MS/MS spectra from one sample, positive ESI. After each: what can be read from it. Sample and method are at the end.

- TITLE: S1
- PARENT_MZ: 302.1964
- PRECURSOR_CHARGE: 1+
m=55.055 h=7 = C4H7+,
m=83.050 h=5 = C5H7O+,
m=84.081 h=6 = C5H10N+,
m=100.076 h=10 = C5H10NO+,
m=101.060 h=13 = C5H9O2+,
m=112.076 h=50 = C6H10NO+,
m=140.071 h=38 = C7H10NO2+,
m=149.096 h=5 = C10H13O+,
m=166.123 h=8 = C10H16NO+,
m=184.133 h=13 = C10H18NO2+,
m=202.144 h=5 = C10H20NO3+,
m=238.180 h=6 = C14H24NO2+ (loss of CH2O2 + H2O),
m=266.175 h=28 = C15H24NO3+ (loss of 2 H2O),
m=302.196 h=100 = C15H28NO5+ (precursor)
END
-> Likely formula C15H27NO5 ([M+H]+, ion C15H28NO5+). (p = 0.92). RT 155 s.

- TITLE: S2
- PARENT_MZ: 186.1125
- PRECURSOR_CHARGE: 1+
m=55.055 h=4 = C4H7+,
m=83.086 h=14 = C6H11+,
m=86.097 h=3,
m=126.091 h=100 = C7H12NO+ (loss of C2H4O2),
m=127.095 h=3,
m=168.102 h=2,
m=186.112 h=32 = C9H16NO3+ (precursor)
END
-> The ion is C9H16NO3+. (p = 0.99). RT 157 s.

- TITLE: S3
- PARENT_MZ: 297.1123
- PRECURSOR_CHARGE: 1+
m=123.044 h=78 = C7H7O2+,
m=131.086 h=11 = C10H11+,
m=145.065 h=16 = C10H9O+,
m=149.059 h=30 = C9H9O2+,
m=157.101 h=11 = C12H13+,
m=159.117 h=12,
m=161.059 h=21 = C10H9O2+,
m=185.133 h=13,
m=187.075 h=33 = C12H11O2+,
m=223.147 h=11,
m=255.103 h=10 = C16H15O3+ (loss of C2H2O),
m=279.102 h=56 = C18H15O3+ (loss of H2O),
m=279.210 h=33,
m=297.111 h=100 = C18H17O4+ (precursor)
END
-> The ion is C18H17O4+. (p = 0.99). RT 158 s.

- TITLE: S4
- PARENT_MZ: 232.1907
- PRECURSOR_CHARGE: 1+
m=55.055 h=12 = C4H7+,
m=83.050 h=6 = C5H7O+,
m=84.081 h=14 = C5H10N+,
m=100.076 h=11 = C5H10NO+,
m=101.060 h=20 = C5H9O2+,
m=105.070 h=3 = C8H9+,
m=112.076 h=37 = C6H10NO+,
m=114.128 h=15 = C7H16N+,
m=128.071 h=4,
m=130.086 h=11 = C6H12NO2+,
m=187.148 h=3,
m=196.170 h=21 = C12H22NO+ (loss of 2 H2O),
m=214.180 h=43 = C12H24NO2+ (loss of H2O),
m=232.191 h=100 = C12H26NO3+ (precursor)
END
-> Likely formula C12H25NO3 ([M+H]+, ion C12H26NO3+). (p = 0.98). RT 159 s.

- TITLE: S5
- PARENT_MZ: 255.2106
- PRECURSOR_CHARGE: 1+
m=81.070 h=6 = C6H9+,
m=86.097 h=4,
m=95.086 h=5 = C7H11+,
m=105.070 h=6 = C8H9+,
m=107.086 h=6 = C8H11+,
m=133.102 h=6 = C10H13+,
m=145.102 h=8 = C11H13+,
m=147.117 h=5 = C11H15+,
m=159.117 h=12 = C12H15+ (loss of C7H12),
m=161.132 h=5 = C12H17+ (loss of C7H10),
m=173.132 h=16 = C13H17+ (loss of C6H10),
m=199.148 h=11 = C15H19+ (loss of C4H8),
m=213.162 h=5,
m=255.210 h=100 = C19H27+ (precursor)
END
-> The ion is best explained as C19H27+. RT 159 s.

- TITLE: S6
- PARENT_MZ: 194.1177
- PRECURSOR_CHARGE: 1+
m=55.055 h=3 = C4H7+,
m=58.066 h=15 = C3H8N+,
m=97.101 h=3 = C7H13+ (loss of C4H3NO2),
m=105.070 h=3 = C8H9+ (loss of C3H7NO2),
m=107.050 h=3 = C7H7O+ (loss of C4H9NO),
m=107.086 h=4 = C8H11+ (loss of C3H5NO2),
m=123.092 h=12,
m=124.112 h=3 = C8H14N+ (loss of C3H2O2),
m=133.101 h=4 = C10H13+ (loss of CH3NO2),
m=135.044 h=56 = C8H7O2+ (loss of C3H9N),
m=138.128 h=7 = C9H16N+ (loss of C2O2),
m=147.080 h=4 = C10H11O+ (loss of CH5NO),
m=166.122 h=7 = C10H16NO+ (loss of CO),
m=194.118 h=100 = C11H16NO2+ (precursor)
END
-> The ion is C11H16NO2+. (p = 0.98). RT 161 s.

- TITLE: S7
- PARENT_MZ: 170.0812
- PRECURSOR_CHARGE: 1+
m=55.055 h=8 = C4H7+,
m=64.912 h=4,
m=69.034 h=6 = C4H5O+,
m=82.066 h=20 = C5H8N+ (loss of C3H4O3),
m=83.050 h=13 = C5H7O+ (loss of C3H5NO2),
m=86.097 h=9 = C5H12N+ (loss of C3O3),
m=98.060 h=7 = C5H8NO+ (loss of C3H4O2),
m=100.076 h=11 = C5H10NO+ (loss of C3H2O2),
m=110.060 h=63 = C6H8NO+ (loss of C2H4O2),
m=111.044 h=60 = C6H7O2+ (loss of C2H5NO),
m=128.071 h=100 = C6H10NO2+ (loss of C2H2O),
m=143.085 h=6,
m=152.070 h=7 = C8H10NO2+ (loss of H2O),
m=170.081 h=19 = C8H12NO3+ (precursor)
END
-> The ion is C8H12NO3+. (p = 1.00). RT 165 s.

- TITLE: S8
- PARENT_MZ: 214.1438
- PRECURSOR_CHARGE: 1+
m=55.055 h=15 = C4H7+,
m=56.966 h=4,
m=70.066 h=5 = C4H8N+,
m=72.081 h=6 = C4H10N+,
m=83.086 h=43 = C6H11+,
m=86.097 h=6 = C5H12N+,
m=126.091 h=100 = C7H12NO+ (loss of C4H8O2),
m=127.095 h=4,
m=160.112 h=15 = C11H14N+ (loss of 3 H2O),
m=169.101 h=4,
m=170.097 h=7,
m=187.123 h=27,
m=196.133 h=20 = C11H18NO2+ (loss of H2O),
m=214.143 h=8 = C11H20NO3+ (precursor)
END
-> The ion is C11H20NO3+. (p = 1.00). RT 167 s.

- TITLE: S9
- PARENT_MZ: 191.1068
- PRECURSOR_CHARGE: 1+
m=83.086 h=15 = C6H11+,
m=91.055 h=13 = C7H7+,
m=95.049 h=13 = C6H7O+ (loss of C6H8O),
m=105.070 h=44 = C8H9+ (loss of C4H6O2),
m=107.086 h=12 = C8H11+ (loss of C4H4O2),
m=121.065 h=18 = C8H9O+ (loss of C4H6O),
m=121.101 h=11,
m=126.091 h=22,
m=131.085 h=51 = C10H11+ (loss of C2H4O2),
m=145.101 h=91 = C11H13+ (loss of CH2O2),
m=149.096 h=38 = C10H13O+ (loss of C2H2O),
m=163.112 h=31 = C11H15O+ (loss of CO),
m=173.096 h=55 = C12H13O+ (loss of H2O),
m=191.107 h=100 = C12H15O2+ (precursor)
END
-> The ion is C12H15O2+. (p = 1.00). RT 170 s.

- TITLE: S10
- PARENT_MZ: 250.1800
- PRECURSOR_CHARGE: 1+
m=55.055 h=14 = C4H7+,
m=80.979 h=5,
m=81.070 h=5 = C6H9+,
m=83.050 h=8 = C5H7O+,
m=101.060 h=16 = C5H9O2+,
m=107.050 h=9 = C7H7O+,
m=150.128 h=65 = C10H16N+,
m=165.104 h=5,
m=188.939 h=5,
m=196.774 h=4,
m=207.113 h=15,
m=208.116 h=7,
m=210.214 h=5,
m=250.180 h=100 = C15H24NO2+ (precursor)
END
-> The ion is C15H24NO2+. (p = 1.00). RT 171 s.

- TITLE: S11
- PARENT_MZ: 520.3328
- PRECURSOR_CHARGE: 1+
m=87.045 h=9 = C4H7O2+,
m=89.060 h=100 = C4H9O2+ (*CCOCCO),
m=90.064 h=2,
m=131.070 h=3 = C6H11O3+,
m=133.086 h=59 = C6H13O3+ (*CCOCCOCCO),
m=177.112 h=14 = C8H17O4+ (*CCOCCOCCOCCO),
m=503.305 h=3 = C22H47O12+ (loss of NH3)
END
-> Putatively undecaethylene glycol (C22H46O12, [M+NH4]+): C(COCCOCCOCCOCCO)OCCOCCOCCOCCOCCOCCO. Belongs to Organooxygen compounds. RT 172 s.

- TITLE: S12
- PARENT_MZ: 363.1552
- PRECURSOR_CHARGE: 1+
m=108.081 h=4,
m=122.096 h=4,
m=124.076 h=4 = C7H10NO+,
m=136.076 h=5 = C8H10NO+,
m=152.071 h=48 = C8H10NO2+,
m=166.086 h=46 = C9H12NO2+,
m=168.066 h=4,
m=194.081 h=100 = C10H12NO3+,
m=195.086 h=5,
m=275.139 h=11 = C15H19N2O3+ (loss of C3H4O3),
m=303.133 h=11,
m=317.149 h=7 = C17H21N2O4+ (loss of CH2O2),
m=345.144 h=10 = C18H21N2O5+ (loss of H2O),
m=363.154 h=10 = C18H23N2O6+ (precursor)
END
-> Tentative composition C18H23N2O6+. (p = 0.50). RT 173 s.

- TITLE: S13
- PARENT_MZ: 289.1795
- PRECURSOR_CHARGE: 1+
m=81.070 h=41 = C6H9+,
m=93.070 h=38 = C7H9+,
m=131.086 h=100 = C10H11+,
m=145.101 h=67 = C11H13+,
m=147.117 h=45 = C11H15+,
m=157.101 h=40 = C12H13+,
m=159.117 h=40 = C12H15+,
m=183.117 h=40 = C14H15+,
m=197.133 h=45 = C15H17+ (loss of C3H8O3),
m=211.148 h=79 = C16H19+ (loss of C2H6O3),
m=253.195 h=78,
m=271.170 h=45 = C18H23O2+ (loss of H2O),
m=271.206 h=90,
m=289.179 h=62 = C18H25O3+ (precursor)
END
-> The ion is C18H25O3+. (p = 0.99). RT 174 s.
Chance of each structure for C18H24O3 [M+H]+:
CC12CCC3C(CCC45CC(=O)CCC34O5)C1CCC2=O (7%)
CC12CCC3C(CCC45CC(=O)CCC34O5)C1CC1OC12 (4%)
none of these (89%)

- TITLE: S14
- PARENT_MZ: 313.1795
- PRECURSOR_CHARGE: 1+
m=111.044 h=14 = C6H7O2+,
m=120.081 h=23,
m=145.101 h=14 = C11H13+,
m=183.117 h=11 = C14H15+,
m=189.127 h=34 = C13H17O+,
m=207.117 h=22 = C16H15+,
m=209.132 h=11 = C16H17+,
m=221.132 h=16 = C17H17+ (loss of C3H8O3),
m=249.164 h=100 = C19H21+ (loss of CH2O2 + H2O),
m=267.174 h=45 = C19H23O+ (loss of CH2O2),
m=277.158 h=14,
m=295.169 h=23 = C20H23O2+ (loss of H2O),
m=295.204 h=16,
m=313.179 h=75 = C20H25O3+ (precursor)
END
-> Formula only (level 4): ion C20H25O3+; adduct uncertain. RT 175 s.

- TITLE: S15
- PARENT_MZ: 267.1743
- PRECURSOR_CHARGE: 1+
m=105.070 h=4 = C8H9+,
m=179.085 h=7 = C14H11+ (loss of C5H12O),
m=189.091 h=4,
m=193.101 h=5 = C15H13+ (loss of C4H10O),
m=205.102 h=7 = C16H13+ (loss of C3H10O),
m=207.116 h=17 = C16H15+ (loss of C3H8O),
m=209.133 h=8 = C16H17+ (loss of C3H6O),
m=220.125 h=12 = C17H16+•,
m=221.078 h=4,
m=221.132 h=13 = C17H17+ (loss of C2H6O),
m=234.140 h=7 = C18H18+•,
m=249.164 h=46 = C19H21+ (loss of H2O),
m=250.167 h=9,
m=267.175 h=100 = C19H23O+ (precursor)
END
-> The ion is C19H23O+. (p = 0.99). RT 175 s.

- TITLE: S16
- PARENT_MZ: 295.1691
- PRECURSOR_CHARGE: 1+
m=74.024 h=14,
m=107.086 h=6 = C8H11+,
m=133.101 h=7 = C10H13+,
m=149.096 h=40 = C10H13O+,
m=159.116 h=6 = C12H15+,
m=181.102 h=8 = C14H13+,
m=207.117 h=12 = C16H15+ (loss of C4H8O2),
m=209.133 h=12 = C16H17+ (loss of C4H6O2),
m=221.133 h=8 = C17H17+ (loss of C3H6O2),
m=249.164 h=100 = C19H21+ (loss of CH2O2),
m=250.169 h=9,
m=267.138 h=10 = C18H19O2+ (loss of C2H4),
m=277.194 h=8,
m=295.169 h=56 = C20H23O2+ (precursor)
END
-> The ion is C20H23O2+. (p = 1.00). RT 177 s.

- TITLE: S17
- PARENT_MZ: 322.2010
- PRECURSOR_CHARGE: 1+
m=55.055 h=6 = C4H7+,
m=83.049 h=3 = C5H7O+,
m=101.060 h=7 = C5H9O2+,
m=126.091 h=3 = C7H12NO+,
m=156.052 h=3,
m=158.060 h=4 = C10H8NO+,
m=180.102 h=10 = C10H14NO2+,
m=183.013 h=3,
m=187.026 h=3,
m=198.112 h=12 = C10H16NO3+,
m=204.138 h=24 = C13H18NO+,
m=222.149 h=17 = C13H20NO2+,
m=293.974 h=3,
m=322.201 h=100 = C18H28NO4+ (precursor)
END
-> The ion is C18H28NO4+. (p = 0.97). RT 177 s.

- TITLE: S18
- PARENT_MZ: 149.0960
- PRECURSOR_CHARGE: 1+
m=79.055 h=7 = C6H7+ (loss of C4H6O),
m=81.071 h=4 = C6H9+ (loss of C4H4O),
m=91.055 h=5 = C7H7+ (loss of C3H6O),
m=93.070 h=22 = C7H9+ (loss of C3H4O),
m=105.070 h=8 = C8H9+ (loss of C2H4O),
m=106.065 h=16,
m=107.086 h=9 = C8H11+ (loss of C2H2O),
m=121.029 h=7,
m=121.065 h=5 = C8H9O+ (loss of C2H4),
m=121.101 h=16,
m=122.019 h=6,
m=130.066 h=6,
m=131.086 h=6 = C10H11+ (loss of H2O),
m=149.096 h=100 = C10H13O+ (precursor)
END
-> The ion is C10H13O+. (p = 1.00). RT 177 s.
Chance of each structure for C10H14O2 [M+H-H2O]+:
Perillic acid, C=C(C)C1CC=C(C(=O)O)CC1 (11%)
none of these (89%)

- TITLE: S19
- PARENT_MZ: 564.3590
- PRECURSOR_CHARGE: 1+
m=87.045 h=9 = C4H7O2+,
m=89.060 h=100 = C4H9O2+,
m=133.086 h=57 = C6H13O3+,
m=175.098 h=2,
m=177.112 h=14 = C8H17O4+
END
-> Tentative: dodecaethylene glycol (C24H50O13, [M+NH4]+), OCCOCCOCCOCCOCCOCCOCCOCCOCCOCCOCCOCCO, or a close isomer. Belongs to Organic oxygen compounds / Organooxygen compounds. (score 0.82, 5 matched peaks). RT 179 s.

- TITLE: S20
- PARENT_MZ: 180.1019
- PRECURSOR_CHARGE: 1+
m=79.055 h=3 = C6H7+,
m=93.070 h=4 = C7H9+ (loss of C3H5NO2),
m=110.097 h=3 = C7H12N+ (loss of C3H2O2),
m=120.081 h=11 = C8H10N+ (loss of C2H4O2),
m=121.089 h=8,
m=121.102 h=3,
m=134.096 h=3 = C9H12N+ (loss of CH2O2),
m=135.080 h=6 = C9H11O+ (loss of CH3NO),
m=136.112 h=3 = C9H14N+ (loss of CO2),
m=138.091 h=16 = C8H12NO+ (loss of C2H2O),
m=140.068 h=3,
m=153.091 h=3 = C9H13O2+ (loss of HCN),
m=162.091 h=5 = C10H12NO+ (loss of H2O),
m=180.102 h=100 = C10H14NO2+ (precursor)
END
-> The ion is C10H14NO2+. (p = 0.99). RT 179 s.

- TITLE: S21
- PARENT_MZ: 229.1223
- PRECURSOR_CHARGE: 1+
m=70.066 h=17,
m=91.054 h=10 = C7H7+,
m=105.070 h=10 = C8H9+,
m=107.050 h=6 = C7H7O+,
m=107.086 h=13 = C8H11+,
m=129.070 h=16 = C10H9+,
m=135.044 h=100 = C8H7O2+ (loss of C7H10),
m=143.086 h=26 = C11H11+ (loss of C4H6O2),
m=149.060 h=42 = C9H9O2+ (loss of C6H8),
m=157.101 h=9 = C12H13+ (loss of C3H4O2),
m=173.060 h=15 = C11H9O2+ (loss of C4H8),
m=185.132 h=6 = C14H17+ (loss of CO2),
m=187.075 h=21 = C12H11O2+ (loss of C3H6),
m=229.122 h=94 = C15H17O2+ (precursor)
END
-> Precursor ion composition C15H17O2+; no structure assigned. RT 179 s.

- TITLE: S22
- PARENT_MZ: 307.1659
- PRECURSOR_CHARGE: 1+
m=81.070 h=4 = C6H9+,
m=124.076 h=8 = C7H10NO+,
m=126.091 h=5 = C7H12NO+,
m=136.076 h=13 = C8H10NO+,
m=138.091 h=32 = C8H12NO+,
m=152.070 h=16 = C8H10NO2+,
m=164.071 h=100 = C9H10NO2+,
m=165.073 h=4,
m=166.086 h=4,
m=170.081 h=4 = C8H12NO3+,
m=182.081 h=25 = C9H12NO3+,
m=289.154 h=7 = C16H21N2O3+ (loss of H2O)
END
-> The ion is C16H23N2O4+. (p = 0.99). RT 180 s.

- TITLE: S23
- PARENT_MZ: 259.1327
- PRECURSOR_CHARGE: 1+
m=86.097 h=2,
m=185.096 h=2,
m=186.104 h=100 = C13H14O+•,
m=187.107 h=6,
m=199.112 h=18 = C14H15O+ (loss of C2H4O2),
m=213.127 h=4,
m=244.109 h=11 = C15H16O3+•,
m=259.133 h=42 = C16H19O3+ (precursor)
END
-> The ion is C16H19O3+. (p = 0.99). RT 183 s.

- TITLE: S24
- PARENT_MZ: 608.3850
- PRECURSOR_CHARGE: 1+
m=64.883 h=2,
m=70.001 h=2,
m=73.066 h=3,
m=87.045 h=12 = C4H7O2+,
m=89.060 h=100 = C4H9O2+ (*CCOCCO),
m=91.899 h=2,
m=107.071 h=4 = C4H11O3+ (*OCCOCCO),
m=131.070 h=3,
m=133.086 h=63 = C6H13O3+ (*CCOCCOCCO),
m=140.068 h=4,
m=150.927 h=3,
m=175.096 h=3,
m=177.113 h=13 = C8H17O4+ (*CCOCCOCCOCCO),
m=270.936 h=3
END
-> HO-PEG13-OH, OCCOCCOCCOCCOCCOCCOCCOCCOCCOCCOCCOCCOCCO; C26H54O14, [M+NH4]+. No standard was run. Class: Organooxygen compounds. (p = 0.96). RT 183 s.
Chance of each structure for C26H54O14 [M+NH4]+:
HO-PEG13-OH, OCCOCCOCCOCCOCCOCCOCCOCCOCCOCCOCCOCCOCCO (96%)
none of these (4%)

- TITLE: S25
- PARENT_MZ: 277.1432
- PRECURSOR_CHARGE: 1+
m=107.086 h=24 = C8H11+,
m=113.060 h=6 = C6H9O2+,
m=135.081 h=28 = C9H11O+,
m=137.096 h=7 = C9H13O+,
m=161.096 h=7 = C11H13O+,
m=163.075 h=100 = C10H11O2+,
m=164.079 h=9,
m=181.086 h=22 = C10H13O3+ (loss of C6H8O),
m=185.131 h=5,
m=213.128 h=10 = C15H17O+ (loss of CH2O2 + H2O),
m=231.138 h=12 = C15H19O2+ (loss of CH2O2),
m=241.122 h=8 = C16H17O2+ (loss of 2 H2O),
m=259.132 h=9,
m=277.144 h=18 = C16H21O4+ (precursor)
END
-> The ion is C16H21O4+. (p = 1.00). RT 184 s.
Chance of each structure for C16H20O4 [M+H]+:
CC1=C(C)C(=O)C(CCC2(C)CCC(=O)O2)=C(C)C1=O (15%)
CC(=CCC1=C(C)C(=O)C(C)=C(C)C1=O)CCC(=O)O (9%)
none of these (76%)

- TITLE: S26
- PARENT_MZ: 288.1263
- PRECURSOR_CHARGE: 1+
m=87.027 h=7 = C4H7S+,
m=95.086 h=14 = C7H11+,
m=107.086 h=7 = C8H11+,
m=114.037 h=6 = C5H8NS+,
m=136.075 h=6 = C8H10NO+,
m=138.091 h=6 = C8H12NO+,
m=145.101 h=6 = C11H13+,
m=147.117 h=7 = C11H15+,
m=164.071 h=14 = C9H10NO2+,
m=201.094 h=16 = C10H17O2S+ (loss of C3H5NO2),
m=228.105 h=9 = C11H18NO2S+ (loss of C2H4O2),
m=242.121 h=100 = C12H20NO2S+ (loss of CH2O2),
m=271.205 h=6,
m=288.126 h=45 = C13H22NO4S+ (precursor)
END
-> The ion is C13H22NO4S+. Class: Carboxylic acids and derivatives. (p = 0.99). RT 187 s.

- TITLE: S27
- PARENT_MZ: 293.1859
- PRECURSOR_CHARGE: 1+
m=83.086 h=5 = C6H11+,
m=108.081 h=32 = C7H10N+,
m=126.091 h=7 = C7H12NO+,
m=150.091 h=14 = C9H12NO+,
m=168.102 h=100 = C9H14NO2+,
m=169.105 h=4,
m=275.175 h=4 = C16H23N2O2+ (loss of H2O),
m=293.186 h=6 = C16H25N2O3+ (precursor)
END
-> The ion is C16H25N2O3+. (p = 0.98). RT 187 s.

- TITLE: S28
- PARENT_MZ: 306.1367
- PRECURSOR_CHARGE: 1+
m=87.027 h=25 = C4H7S+,
m=95.086 h=34 = C7H11+,
m=138.091 h=14 = C8H12NO+,
m=146.027 h=51 = C5H8NO2S+,
m=166.086 h=18 = C9H12NO2+,
m=172.043 h=27 = C7H10NO2S+,
m=180.102 h=69 = C10H14NO2+,
m=181.105 h=13,
m=201.094 h=96 = C10H17O2S+,
m=228.105 h=49 = C11H18NO2S+ (loss of C2H6O3),
m=242.121 h=38 = C12H20NO2S+ (loss of CH2O2 + H2O),
m=260.132 h=15 = C12H22NO3S+ (loss of CH2O2),
m=288.126 h=82 = C13H22NO4S+ (loss of H2O),
m=306.137 h=100 = C13H24NO5S+ (precursor)
END
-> Likely formula C13H23NO5S ([M+H]+, ion C13H24NO5S+). Class: Carboxylic acids and derivatives. (p = 0.97). RT 188 s.

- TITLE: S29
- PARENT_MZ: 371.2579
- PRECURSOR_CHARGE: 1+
m=81.070 h=8 = C6H9+,
m=95.086 h=16 = C7H11+,
m=105.070 h=10 = C8H9+,
m=145.101 h=9 = C11H13+,
m=157.101 h=10 = C12H13+,
m=159.117 h=10 = C12H15+,
m=171.116 h=7 = C13H15+,
m=183.118 h=7 = C14H15+,
m=197.133 h=22 = C15H17+,
m=211.148 h=13 = C16H19+,
m=311.201 h=11 = C21H27O2+ (loss of C3H8O),
m=335.237 h=10 = C24H31O+ (loss of 2 H2O),
m=353.247 h=75 = C24H33O2+ (loss of H2O),
m=371.258 h=100 = C24H35O3+ (precursor)
END
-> Likely formula C24H38O5 ([M+H-2H2O]+, ion C24H35O3+). Class: Steroids and steroid derivatives. (p = 0.76). RT 189 s.
Chance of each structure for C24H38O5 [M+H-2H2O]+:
CC(CCC(=O)O)C1CCC2C3C(=CC(O)C12C)C1(C)CCC(O)CC1CC3O (12%)
CC(CCC(=O)O)C1CCC2C3C(=O)C(O)C4CC(O)CCC4(C)C3CCC12C (10%)
CC(CCC(=O)O)C1CCC2C3C(O)C=C4CC(O)CCC4(C)C3C(O)CC12C (3%)
none of these (75%)

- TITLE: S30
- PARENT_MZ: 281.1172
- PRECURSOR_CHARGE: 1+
m=107.049 h=70 = C7H7O+,
m=108.053 h=2,
m=133.065 h=21 = C9H9O+,
m=145.065 h=14 = C10H9O+,
m=159.081 h=4 = C11H11O+,
m=161.060 h=17 = C10H9O2+,
m=175.075 h=2,
m=187.075 h=29 = C12H11O2+ (loss of C6H6O),
m=221.096 h=3,
m=235.112 h=3 = C17H15O+ (loss of CH2O2),
m=239.107 h=9 = C16H15O2+ (loss of C2H2O),
m=263.106 h=29 = C18H15O2+ (loss of H2O),
m=264.109 h=2,
m=281.117 h=100 = C18H17O3+ (precursor)
END
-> The ion is C18H17O3+. (p = 1.00). RT 195 s.

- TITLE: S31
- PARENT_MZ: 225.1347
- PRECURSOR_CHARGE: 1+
m=70.066 h=30 = C4H8N+,
m=110.072 h=100 = C5H8N3+,
m=116.071 h=15 = C5H10NO2+,
m=137.060 h=83 = C8H9O2+ (loss of C2H8N4),
m=161.096 h=16,
m=162.102 h=11 = C9H12N3+ (loss of CH5NO2),
m=165.091 h=4,
m=179.070 h=9,
m=179.106 h=20 = C9H13N3O+•,
m=180.113 h=8,
m=183.118 h=5,
m=207.101 h=19 = C10H13N3O2+•,
m=208.106 h=5,
m=225.134 h=35 = C10H17N4O2+ (precursor)
END
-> Likely formula C10H16N4O2 ([M+H]+, ion C10H17N4O2+). Class: Carboxylic acids and derivatives. (p = 0.98). RT 199 s.

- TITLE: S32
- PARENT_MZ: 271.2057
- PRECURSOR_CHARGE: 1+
m=93.070 h=10 = C7H9+,
m=95.086 h=12 = C7H11+,
m=107.086 h=10 = C8H11+,
m=145.101 h=11 = C11H13+,
m=147.117 h=9 = C11H15+,
m=157.101 h=12 = C12H13+,
m=159.117 h=14 = C12H15+,
m=185.133 h=15 = C14H17+ (loss of C5H10O),
m=197.133 h=10 = C15H17+ (loss of C4H10O),
m=208.169 h=18,
m=211.148 h=10 = C16H19+ (loss of C3H8O),
m=226.181 h=19,
m=253.195 h=50 = C19H25+ (loss of H2O),
m=271.205 h=100 = C19H27O+ (precursor)
END
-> The ion is C19H27O+. Class: Steroids and steroid derivatives. (p = 1.00). RT 201 s.

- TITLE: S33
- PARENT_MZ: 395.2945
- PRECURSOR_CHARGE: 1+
m=81.070 h=22 = C6H9+,
m=93.070 h=10 = C7H9+,
m=95.086 h=13 = C7H11+,
m=107.086 h=12 = C8H11+,
m=109.101 h=24 = C8H13+,
m=119.086 h=13 = C9H11+,
m=145.101 h=17 = C11H13+,
m=157.101 h=16 = C12H13+,
m=159.117 h=11 = C12H15+,
m=209.132 h=12 = C16H17+,
m=223.148 h=18 = C17H19+,
m=251.179 h=21 = C19H23+,
m=377.284 h=44 = C27H37O+ (loss of H2O),
m=395.294 h=100 = C27H39O2+ (precursor)
END
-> The ion is C27H39O2+. Class: Steroids and steroid derivatives. (p = 0.99). RT 202 s.

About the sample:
Organism or sample type: Rattus norvegicus
MS platform: Q Exactive
Latitude and longitude as deposited: 42.06 N, 87.67 W
Strain: Sprague Dawley
Treatment: prebiotic diet (GOS and polydextrose)
Time: time point 3
Material: feces
Extract: methanol-water methanol-water (1:1)
Sleep: ad libitum
Method: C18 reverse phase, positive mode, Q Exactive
Study: ONR Primary - Stool and Plasma
MassIVE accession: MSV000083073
